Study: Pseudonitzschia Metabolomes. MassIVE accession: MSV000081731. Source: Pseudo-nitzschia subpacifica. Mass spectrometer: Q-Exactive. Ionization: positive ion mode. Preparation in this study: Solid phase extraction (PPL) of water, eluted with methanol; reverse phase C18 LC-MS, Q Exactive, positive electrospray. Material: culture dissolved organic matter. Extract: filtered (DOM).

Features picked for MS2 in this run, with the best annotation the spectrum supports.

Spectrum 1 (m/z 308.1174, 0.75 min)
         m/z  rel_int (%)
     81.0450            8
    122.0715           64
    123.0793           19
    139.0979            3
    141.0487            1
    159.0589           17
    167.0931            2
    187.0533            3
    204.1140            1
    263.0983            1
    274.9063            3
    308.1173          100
Composition C13H18N5O2S+; not identified further.
Peak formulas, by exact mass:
81.0450: C4H5N2+
122.0715: C6H8N3+
123.0793: C6H9N3+•
139.0979: C6H11N4+
159.0589: C6H11N2OS+
187.0533: C7H11N2O2S+
308.1173: precursor

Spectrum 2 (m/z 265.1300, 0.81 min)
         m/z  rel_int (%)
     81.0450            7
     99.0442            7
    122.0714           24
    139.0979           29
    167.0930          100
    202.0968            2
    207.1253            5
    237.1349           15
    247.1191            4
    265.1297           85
Likely formula C12H16N4O3 ([M+H]+, ion C12H17N4O3+).
Peak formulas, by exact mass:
81.0450: C4H5N2+
99.0442: C5H7O2+
122.0714: C6H8N3+
139.0979: C6H11N4+
167.0930: C7H11N4O+ (loss of C5H6O2)
237.1349: C11H17N4O2+ (loss of CO)
265.1297: precursor

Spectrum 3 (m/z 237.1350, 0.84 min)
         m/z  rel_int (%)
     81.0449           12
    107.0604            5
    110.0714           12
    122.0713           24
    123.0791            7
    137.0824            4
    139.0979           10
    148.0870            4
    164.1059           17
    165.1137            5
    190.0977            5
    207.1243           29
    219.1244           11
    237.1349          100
Composition C11H17N4O2+; not identified further.
Peak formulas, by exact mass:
81.0449: C4H5N2+
107.0604: C6H7N2+
110.0714: C5H8N3+
122.0713: C6H8N3+
123.0791: C6H9N3+•
137.0824: C6H9N4+
139.0979: C6H11N4+ (loss of C5H6O2)
148.0870: C8H10N3+ (loss of C3H7NO2)
164.1059: C8H12N4+•
165.1137: C8H13N4+ (loss of C3H4O2)
190.0977: C10H12N3O+ (loss of CH5NO)
207.1243: C10H15N4O+ (loss of CH2O)
219.1244: C11H15N4O+ (loss of H2O)
237.1349: precursor

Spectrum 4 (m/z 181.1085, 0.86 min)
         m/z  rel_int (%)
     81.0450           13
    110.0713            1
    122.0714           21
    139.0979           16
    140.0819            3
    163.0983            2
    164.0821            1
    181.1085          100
Composition C8H13N4O+; not identified further.
Peak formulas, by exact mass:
81.0450: C4H5N2+
110.0713: C5H8N3+ (loss of C3H5NO)
122.0714: C6H8N3+ (loss of C2H5NO)
139.0979: C6H11N4+ (loss of C2H2O)
140.0819: C6H10N3O+ (loss of C2H3N)
163.0983: C8H11N4+ (loss of H2O)
164.0821: C8H10N3O+ (loss of NH3)
181.1085: precursor

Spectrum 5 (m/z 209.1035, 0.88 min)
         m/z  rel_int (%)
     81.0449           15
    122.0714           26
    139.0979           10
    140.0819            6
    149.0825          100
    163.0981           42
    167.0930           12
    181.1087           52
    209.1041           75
Composition C9H13N4O2+; not identified further.
Peak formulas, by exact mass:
81.0449: C4H5N2+
122.0714: C6H8N3+ (loss of C3H5NO2)
139.0979: C6H11N4+ (loss of C3H2O2)
140.0819: C6H10N3O+ (loss of C3H3NO)
149.0825: C7H9N4+ (loss of C2H4O2)
163.0981: C8H11N4+ (loss of CH2O2)
167.0930: C7H11N4O+ (loss of C2H2O)
181.1087: C8H13N4O+ (loss of CO)
209.1041: precursor

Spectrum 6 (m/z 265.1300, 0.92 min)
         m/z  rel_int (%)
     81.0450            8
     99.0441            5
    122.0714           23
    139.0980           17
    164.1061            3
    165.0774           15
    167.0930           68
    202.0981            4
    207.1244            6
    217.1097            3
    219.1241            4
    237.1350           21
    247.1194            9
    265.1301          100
Tentative composition C12H17N4O3+.
Peak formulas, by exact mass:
81.0450: C4H5N2+
99.0441: C5H7O2+
122.0714: C6H8N3+
139.0980: C6H11N4+
165.0774: C7H9N4O+
167.0930: C7H11N4O+ (loss of C5H6O2)
202.0981: C11H12N3O+ (loss of CH5NO2)
207.1244: C10H15N4O+ (loss of C2H2O2)
219.1241: C11H15N4O+ (loss of CH2O2)
237.1350: C11H17N4O2+ (loss of CO)
247.1194: C12H15N4O2+ (loss of H2O)
265.1301: precursor

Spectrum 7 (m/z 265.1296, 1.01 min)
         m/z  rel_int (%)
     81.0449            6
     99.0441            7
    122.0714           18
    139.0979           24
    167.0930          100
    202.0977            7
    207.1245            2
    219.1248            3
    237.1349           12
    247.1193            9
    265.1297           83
Composition C12H17N4O3+; not identified further.
Peak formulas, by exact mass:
81.0449: C4H5N2+
99.0441: C5H7O2+
122.0714: C6H8N3+
139.0979: C6H11N4+
167.0930: C7H11N4O+ (loss of C5H6O2)
202.0977: C11H12N3O+ (loss of CH5NO2)
237.1349: C11H17N4O2+ (loss of CO)
247.1193: C12H15N4O2+ (loss of H2O)
265.1297: precursor

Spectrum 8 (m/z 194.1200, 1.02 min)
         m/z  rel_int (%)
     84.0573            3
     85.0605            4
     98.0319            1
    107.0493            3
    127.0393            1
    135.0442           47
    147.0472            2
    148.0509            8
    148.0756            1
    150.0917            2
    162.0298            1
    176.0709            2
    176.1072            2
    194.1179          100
Composition C11H16NO2+; not identified further.
Peak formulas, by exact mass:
107.0493: C7H7O+ (loss of C4H9NO)
135.0442: C8H7O2+ (loss of C3H9N)
150.0917: C9H12NO+ (loss of C2H4O)
176.1072: C11H14NO+ (loss of H2O)
194.1179: precursor

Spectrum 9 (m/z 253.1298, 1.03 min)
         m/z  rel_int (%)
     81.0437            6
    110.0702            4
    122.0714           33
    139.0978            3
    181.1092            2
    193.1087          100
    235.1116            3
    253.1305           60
Composition C11H17N4O3+; not identified further. Likely class: Diazines.
Ranked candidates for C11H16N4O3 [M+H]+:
CC(=O)OCCC(=O)NCc1cnc(C)nc1N (in silico), p=13%
none of these, p=87%
Peak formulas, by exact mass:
122.0714: C6H8N3+
193.1087: C9H13N4O+ (loss of C2H4O2)
253.1305: precursor

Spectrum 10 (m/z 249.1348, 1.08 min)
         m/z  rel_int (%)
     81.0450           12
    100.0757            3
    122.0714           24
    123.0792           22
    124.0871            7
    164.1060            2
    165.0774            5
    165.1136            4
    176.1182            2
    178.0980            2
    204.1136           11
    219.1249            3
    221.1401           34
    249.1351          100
Likely formula C12H16N4O2 ([M+H]+, ion C12H17N4O2+).
Ranked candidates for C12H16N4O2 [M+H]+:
CC(=CC=CO)N(C=O)Cc1cnc(C)nc1N (in silico), p=13%
none of these, p=87%
Peak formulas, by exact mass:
81.0450: C4H5N2+
100.0757: C5H10NO+
122.0714: C6H8N3+
123.0792: C6H9N3+•
124.0871: C6H10N3+
165.0774: C7H9N4O+ (loss of C5H8O)
165.1136: C8H13N4+ (loss of C4H4O2)
176.1182: C10H14N3+ (loss of C2H3NO2)
178.0980: C9H12N3O+ (loss of C3H5NO)
204.1136: C11H14N3O+ (loss of CH3NO)
219.1249: C11H15N4O+ (loss of CH2O)
249.1351: precursor

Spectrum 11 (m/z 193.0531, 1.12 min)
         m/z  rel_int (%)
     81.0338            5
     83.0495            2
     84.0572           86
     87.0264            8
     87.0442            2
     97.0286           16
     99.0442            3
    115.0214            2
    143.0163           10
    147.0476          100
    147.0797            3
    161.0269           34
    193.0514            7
Likely formula C7H12O4S ([M+H]+, ion C7H13O4S+).
Peak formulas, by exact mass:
81.0338: C5H5O+
87.0264: C4H7S+
97.0286: C5H5O2+ (loss of C2H8O2S)
143.0163: C6H7O2S+ (loss of CH6O2)
147.0476: C6H11O2S+ (loss of CH2O2)
161.0269: C6H9O3S+ (loss of CH4O)
193.0514: precursor

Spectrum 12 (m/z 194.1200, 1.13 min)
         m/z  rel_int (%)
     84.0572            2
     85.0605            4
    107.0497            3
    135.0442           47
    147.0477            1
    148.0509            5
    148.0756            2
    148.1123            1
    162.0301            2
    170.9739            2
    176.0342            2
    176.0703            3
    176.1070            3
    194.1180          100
Composition C11H16NO2+; not identified further.
Peak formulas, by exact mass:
107.0497: C7H7O+ (loss of C4H9NO)
135.0442: C8H7O2+ (loss of C3H9N)
148.0756: C9H10NO+ (loss of C2H6O)
176.1070: C11H14NO+ (loss of H2O)
194.1180: precursor

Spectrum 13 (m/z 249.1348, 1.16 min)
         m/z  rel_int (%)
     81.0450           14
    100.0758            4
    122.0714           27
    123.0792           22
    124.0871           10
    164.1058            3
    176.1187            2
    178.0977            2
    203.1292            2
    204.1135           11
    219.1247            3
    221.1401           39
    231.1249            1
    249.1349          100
Likely formula C12H16N4O2 ([M+H]+, ion C12H17N4O2+).
Ranked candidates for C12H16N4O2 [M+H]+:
CC(=CC=CO)N(C=O)Cc1cnc(C)nc1N (in silico), p=13%
none of these, p=87%
Peak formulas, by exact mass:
81.0450: C4H5N2+
100.0758: C5H10NO+
122.0714: C6H8N3+
123.0792: C6H9N3+•
124.0871: C6H10N3+
176.1187: C10H14N3+ (loss of C2H3NO2)
178.0977: C9H12N3O+ (loss of C3H5NO)
203.1292: C11H15N4+ (loss of CH2O2)
204.1135: C11H14N3O+ (loss of CH3NO)
219.1247: C11H15N4O+ (loss of CH2O)
249.1349: precursor

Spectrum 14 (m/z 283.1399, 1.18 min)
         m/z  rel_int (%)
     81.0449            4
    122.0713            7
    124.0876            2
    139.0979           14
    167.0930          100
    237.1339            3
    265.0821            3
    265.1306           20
Likely formula C12H18N4O4 ([M+H]+, ion C12H19N4O4+).
Ranked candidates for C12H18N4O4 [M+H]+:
Cc1ncc(CN(C=O)C2CC(O)C(CO)O2)c(N)n1 (in silico), p=5%
CN1CN(C2CC(O)C(CO)O2)c2c1c(=O)ncn2C, p=5%
CC1=NCC(O)c2ncn(C3CC(O)C(CO)O3)c2N1, p=3%
none of these, p=87%
Peak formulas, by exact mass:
81.0449: C4H5N2+
122.0713: C6H8N3+
139.0979: C6H11N4+
167.0930: C7H11N4O+
265.1306: C12H17N4O3+ (loss of H2O)

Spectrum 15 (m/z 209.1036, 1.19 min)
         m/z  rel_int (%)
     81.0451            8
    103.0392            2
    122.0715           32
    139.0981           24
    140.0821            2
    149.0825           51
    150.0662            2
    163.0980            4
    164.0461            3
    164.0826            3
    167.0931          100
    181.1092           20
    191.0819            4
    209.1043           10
Composition C9H13N4O2+; not identified further.
Peak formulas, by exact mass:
81.0451: C4H5N2+
122.0715: C6H8N3+ (loss of C3H5NO2)
139.0981: C6H11N4+ (loss of C3H2O2)
149.0825: C7H9N4+ (loss of C2H4O2)
163.0980: C8H11N4+ (loss of CH2O2)
167.0931: C7H11N4O+ (loss of C2H2O)
181.1092: C8H13N4O+ (loss of CO)
209.1043: precursor

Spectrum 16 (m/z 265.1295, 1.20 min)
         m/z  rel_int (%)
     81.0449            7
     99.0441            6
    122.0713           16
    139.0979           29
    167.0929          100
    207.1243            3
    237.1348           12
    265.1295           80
Composition C12H17N4O3+; not identified further.
Peak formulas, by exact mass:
81.0449: C4H5N2+
99.0441: C5H7O2+
122.0713: C6H8N3+
139.0979: C6H11N4+
167.0929: C7H11N4O+ (loss of C5H6O2)
237.1348: C11H17N4O2+ (loss of CO)
265.1295: precursor

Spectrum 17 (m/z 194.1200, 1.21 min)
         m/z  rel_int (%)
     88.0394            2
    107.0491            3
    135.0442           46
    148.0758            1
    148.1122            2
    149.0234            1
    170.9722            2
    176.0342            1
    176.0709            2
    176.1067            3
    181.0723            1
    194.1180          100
Composition C11H16NO2+; not identified further.
Peak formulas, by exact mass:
88.0394: C3H6NO2+
107.0491: C7H7O+ (loss of C4H9NO)
135.0442: C8H7O2+ (loss of C3H9N)
176.1067: C11H14NO+ (loss of H2O)
194.1180: precursor

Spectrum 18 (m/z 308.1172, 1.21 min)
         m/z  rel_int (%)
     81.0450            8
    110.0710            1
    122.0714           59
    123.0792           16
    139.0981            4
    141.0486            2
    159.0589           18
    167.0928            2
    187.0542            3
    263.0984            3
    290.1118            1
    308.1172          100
Composition C13H18N5O2S+; not identified further.
Peak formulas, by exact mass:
81.0450: C4H5N2+
122.0714: C6H8N3+
123.0792: C6H9N3+•
139.0981: C6H11N4+
159.0589: C6H11N2OS+
187.0542: C7H11N2O2S+
308.1172: precursor

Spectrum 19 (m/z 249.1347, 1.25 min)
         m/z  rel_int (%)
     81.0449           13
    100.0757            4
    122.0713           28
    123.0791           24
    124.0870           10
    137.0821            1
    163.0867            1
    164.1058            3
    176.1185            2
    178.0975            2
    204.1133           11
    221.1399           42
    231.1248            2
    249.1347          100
Likely formula C12H16N4O2 ([M+H]+, ion C12H17N4O2+).
Ranked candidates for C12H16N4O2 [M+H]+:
CC(=CC=CO)N(C=O)Cc1cnc(C)nc1N (in silico), p=13%
none of these, p=87%
Peak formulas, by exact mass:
81.0449: C4H5N2+
100.0757: C5H10NO+
122.0713: C6H8N3+
123.0791: C6H9N3+•
124.0870: C6H10N3+
178.0975: C9H12N3O+ (loss of C3H5NO)
204.1133: C11H14N3O+ (loss of CH3NO)
231.1248: C12H15N4O+ (loss of H2O)
249.1347: precursor

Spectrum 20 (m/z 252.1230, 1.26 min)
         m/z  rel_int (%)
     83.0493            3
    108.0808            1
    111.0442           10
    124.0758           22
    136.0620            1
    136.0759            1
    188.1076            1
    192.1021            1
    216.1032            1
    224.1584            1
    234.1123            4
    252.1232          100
Likely formula C13H17NO4 ([M+H]+, ion C13H18NO4+).
Peak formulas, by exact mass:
83.0493: C5H7O+
111.0442: C6H7O2+
124.0758: C7H10NO+
234.1123: C13H16NO3+ (loss of H2O)
252.1232: precursor

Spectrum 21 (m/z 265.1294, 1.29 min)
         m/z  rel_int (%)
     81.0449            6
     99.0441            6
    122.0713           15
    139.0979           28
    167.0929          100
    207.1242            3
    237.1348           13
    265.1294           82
Likely formula C12H16N4O3 ([M+H]+, ion C12H17N4O3+).
Peak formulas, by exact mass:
81.0449: C4H5N2+
99.0441: C5H7O2+
122.0713: C6H8N3+
139.0979: C6H11N4+
167.0929: C7H11N4O+ (loss of C5H6O2)
237.1348: C11H17N4O2+ (loss of CO)
265.1294: precursor

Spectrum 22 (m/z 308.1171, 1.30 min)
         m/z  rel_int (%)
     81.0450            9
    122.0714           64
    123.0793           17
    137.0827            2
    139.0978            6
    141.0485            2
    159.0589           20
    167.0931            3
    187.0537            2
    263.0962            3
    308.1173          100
Composition C13H18N5O2S+; not identified further.
Peak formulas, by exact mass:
81.0450: C4H5N2+
122.0714: C6H8N3+
123.0793: C6H9N3+•
139.0978: C6H11N4+
159.0589: C6H11N2OS+
167.0931: C7H11N4O+
263.0962: C12H15N4OS+ (loss of CH3NO)
308.1173: precursor

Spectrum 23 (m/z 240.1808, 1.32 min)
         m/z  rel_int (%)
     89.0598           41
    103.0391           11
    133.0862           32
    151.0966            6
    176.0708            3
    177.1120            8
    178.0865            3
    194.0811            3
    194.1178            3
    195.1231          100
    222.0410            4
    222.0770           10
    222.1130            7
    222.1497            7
Likely formula C10H22O5 ([M+NH4]+, ion C10H26NO5+). Likely class: Organooxygen compounds.
Ranked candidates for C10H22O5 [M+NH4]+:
3,6,9,12-Tetraoxatetradecan-1-ol, CCOCCOCCOCCOCCO, p=43%
none of these, p=57%
Peak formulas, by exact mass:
89.0598: C4H9O2+
103.0391: C4H7O3+
151.0966: C6H15O4+ (loss of C4H11NO)
177.1120: C8H17O4+ (loss of C2H9NO)
195.1231: C8H19O5+ (loss of C2H7N)

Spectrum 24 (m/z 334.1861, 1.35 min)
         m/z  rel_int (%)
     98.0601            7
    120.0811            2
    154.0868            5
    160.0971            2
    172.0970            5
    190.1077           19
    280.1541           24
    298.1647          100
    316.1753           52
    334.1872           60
Likely formula C15H27NO7 ([M+H]+, ion C15H28NO7+).
Peak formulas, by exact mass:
98.0601: C5H8NO+
154.0868: C8H12NO2+
172.0970: C8H14NO3+
190.1077: C8H16NO4+
280.1541: C15H22NO4+ (loss of 3 H2O)
298.1647: C15H24NO5+ (loss of 2 H2O)
316.1753: C15H26NO6+ (loss of H2O)
334.1872: precursor

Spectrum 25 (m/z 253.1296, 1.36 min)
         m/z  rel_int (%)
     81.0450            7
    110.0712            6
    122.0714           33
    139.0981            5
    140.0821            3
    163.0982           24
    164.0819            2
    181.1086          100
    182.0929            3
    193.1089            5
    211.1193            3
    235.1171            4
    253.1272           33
Likely formula C11H16N4O3 ([M+H]+, ion C11H17N4O3+).
Peak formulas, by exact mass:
81.0450: C4H5N2+
110.0712: C5H8N3+
122.0714: C6H8N3+
139.0981: C6H11N4+
163.0982: C8H11N4+ (loss of C3H6O3)
181.1086: C8H13N4O+ (loss of C3H4O2)
193.1089: C9H13N4O+ (loss of C2H4O2)
253.1272: precursor

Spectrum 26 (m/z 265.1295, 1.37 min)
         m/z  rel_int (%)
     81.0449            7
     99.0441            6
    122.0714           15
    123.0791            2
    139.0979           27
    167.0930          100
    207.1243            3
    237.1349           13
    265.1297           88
Composition C12H17N4O3+; not identified further.
Peak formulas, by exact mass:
81.0449: C4H5N2+
99.0441: C5H7O2+
122.0714: C6H8N3+
139.0979: C6H11N4+
167.0930: C7H11N4O+ (loss of C5H6O2)
237.1349: C11H17N4O2+ (loss of CO)
265.1297: precursor

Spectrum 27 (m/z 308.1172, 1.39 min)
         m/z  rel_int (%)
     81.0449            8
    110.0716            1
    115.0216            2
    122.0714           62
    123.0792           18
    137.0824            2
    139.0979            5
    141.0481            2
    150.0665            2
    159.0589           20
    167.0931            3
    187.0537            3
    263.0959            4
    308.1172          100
Composition C13H18N5O2S+; not identified further.
Peak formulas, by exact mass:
81.0449: C4H5N2+
122.0714: C6H8N3+
123.0792: C6H9N3+•
139.0979: C6H11N4+
159.0589: C6H11N2OS+
167.0931: C7H11N4O+
187.0537: C7H11N2O2S+
263.0959: C12H15N4OS+ (loss of CH3NO)
308.1172: precursor

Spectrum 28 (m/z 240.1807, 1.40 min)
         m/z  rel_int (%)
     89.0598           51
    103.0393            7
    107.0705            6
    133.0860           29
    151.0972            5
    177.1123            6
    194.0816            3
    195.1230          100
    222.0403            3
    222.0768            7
Likely formula C10H22O5 ([M+NH4]+, ion C10H26NO5+). Likely class: Organooxygen compounds.
Ranked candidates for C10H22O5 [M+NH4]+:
3,6,9,12-Tetraoxatetradecan-1-ol, CCOCCOCCOCCOCCO, p=43%
none of these, p=57%
Peak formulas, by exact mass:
89.0598: C4H9O2+
103.0393: C4H7O3+
107.0705: C4H11O3+
151.0972: C6H15O4+ (loss of C4H11NO)
177.1123: C8H17O4+ (loss of C2H9NO)
195.1230: C8H19O5+ (loss of C2H7N)

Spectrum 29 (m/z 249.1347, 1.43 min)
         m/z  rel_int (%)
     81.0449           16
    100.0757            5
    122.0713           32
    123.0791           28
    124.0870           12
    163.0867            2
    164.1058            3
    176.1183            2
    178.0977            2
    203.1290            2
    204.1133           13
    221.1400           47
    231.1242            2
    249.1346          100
Likely formula C12H16N4O2 ([M+H]+, ion C12H17N4O2+).
Ranked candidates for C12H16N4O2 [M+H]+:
CC(=CC=CO)N(C=O)Cc1cnc(C)nc1N (in silico), p=13%
none of these, p=87%
Peak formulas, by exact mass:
81.0449: C4H5N2+
100.0757: C5H10NO+
122.0713: C6H8N3+
123.0791: C6H9N3+•
124.0870: C6H10N3+
178.0977: C9H12N3O+ (loss of C3H5NO)
204.1133: C11H14N3O+ (loss of CH3NO)
231.1242: C12H15N4O+ (loss of H2O)
249.1346: precursor

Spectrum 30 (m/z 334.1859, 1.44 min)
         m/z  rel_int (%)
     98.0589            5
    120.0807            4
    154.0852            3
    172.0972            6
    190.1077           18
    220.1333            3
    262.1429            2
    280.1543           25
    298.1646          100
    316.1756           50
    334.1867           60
Likely formula C15H27NO7 ([M+H]+, ion C15H28NO7+).
Peak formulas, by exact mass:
172.0972: C8H14NO3+
190.1077: C8H16NO4+
280.1543: C15H22NO4+ (loss of 3 H2O)
298.1646: C15H24NO5+ (loss of 2 H2O)
316.1756: C15H26NO6+ (loss of H2O)
334.1867: precursor

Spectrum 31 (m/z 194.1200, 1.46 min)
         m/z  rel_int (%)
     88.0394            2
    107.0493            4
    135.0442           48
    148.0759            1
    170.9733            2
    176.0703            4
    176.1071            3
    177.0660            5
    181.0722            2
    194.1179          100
Composition C11H16NO2+; not identified further.
Peak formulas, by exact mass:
88.0394: C3H6NO2+
107.0493: C7H7O+ (loss of C4H9NO)
135.0442: C8H7O2+ (loss of C3H9N)
176.1071: C11H14NO+ (loss of H2O)
194.1179: precursor

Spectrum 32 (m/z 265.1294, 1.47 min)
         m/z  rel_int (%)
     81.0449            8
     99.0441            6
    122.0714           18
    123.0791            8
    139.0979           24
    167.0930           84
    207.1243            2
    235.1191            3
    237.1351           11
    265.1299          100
Composition C12H17N4O3+; not identified further.
Peak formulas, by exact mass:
81.0449: C4H5N2+
99.0441: C5H7O2+
122.0714: C6H8N3+
139.0979: C6H11N4+
167.0930: C7H11N4O+ (loss of C5H6O2)
237.1351: C11H17N4O2+ (loss of CO)
265.1299: precursor

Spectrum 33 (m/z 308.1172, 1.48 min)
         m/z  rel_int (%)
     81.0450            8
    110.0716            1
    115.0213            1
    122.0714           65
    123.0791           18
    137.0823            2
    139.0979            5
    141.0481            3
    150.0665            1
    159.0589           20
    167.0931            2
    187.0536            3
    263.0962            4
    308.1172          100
Composition C13H18N5O2S+; not identified further.
Peak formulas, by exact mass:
81.0450: C4H5N2+
122.0714: C6H8N3+
123.0791: C6H9N3+•
139.0979: C6H11N4+
141.0481: C6H9N2S+
159.0589: C6H11N2OS+
187.0536: C7H11N2O2S+
263.0962: C12H15N4OS+ (loss of CH3NO)
308.1172: precursor
